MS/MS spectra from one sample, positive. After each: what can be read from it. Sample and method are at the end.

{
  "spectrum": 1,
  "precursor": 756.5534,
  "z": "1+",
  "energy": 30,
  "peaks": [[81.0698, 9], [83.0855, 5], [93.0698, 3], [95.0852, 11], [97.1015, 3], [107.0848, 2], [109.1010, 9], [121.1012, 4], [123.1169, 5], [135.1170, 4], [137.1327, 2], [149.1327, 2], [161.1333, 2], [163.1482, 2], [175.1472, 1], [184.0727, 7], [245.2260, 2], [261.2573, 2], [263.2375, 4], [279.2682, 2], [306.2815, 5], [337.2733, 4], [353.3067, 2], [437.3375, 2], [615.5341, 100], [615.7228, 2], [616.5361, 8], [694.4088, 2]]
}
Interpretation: Ion formula C42H79NO8P+; adduct and structure open. Eluted at 13.8 min.
Peak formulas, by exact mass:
  81.0698 C6H9+
  83.0855 C6H11+
  95.0852 C7H11+
  109.1010 C8H13+
  121.1012 C9H13+
  123.1169 C9H15+
  184.0727 C5H15NO4P+
  263.2375 C18H31O+
  337.2733 C21H37O3+
  615.5341 C40H71O4+

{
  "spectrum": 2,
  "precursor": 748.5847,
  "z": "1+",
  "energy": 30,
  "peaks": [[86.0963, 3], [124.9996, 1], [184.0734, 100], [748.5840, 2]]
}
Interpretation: [M+H]+ of PC 33:0, C41H82NO8P. Eluted at 13.9 min.
Peak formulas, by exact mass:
  184.0734 C5H15NO4P+
  748.5840 C41H83NO8P+ precursor

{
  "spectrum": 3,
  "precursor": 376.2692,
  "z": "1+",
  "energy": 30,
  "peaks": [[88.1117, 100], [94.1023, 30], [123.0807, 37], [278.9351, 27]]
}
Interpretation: Ion formula C19H38NO6+; adduct and structure open. Eluted at 14.0 min.
Peak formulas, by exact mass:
  88.1117 C5H14N+
  123.0807 C8H11O+

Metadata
Species: Caenorhabditis elegans
Mass spectrometer: Thermo Orbitrap ID-X Tribrid
Material: whole worms (day 1 adults)
Genotype: osm-8(dr170) mutant
Medium: NGM plates with OP50, 51 mM NaCl
Time: day 1 adult
Method: positive mode lipidomics, C18
Sample metadata: sample source: C.Elegans tissue
Study: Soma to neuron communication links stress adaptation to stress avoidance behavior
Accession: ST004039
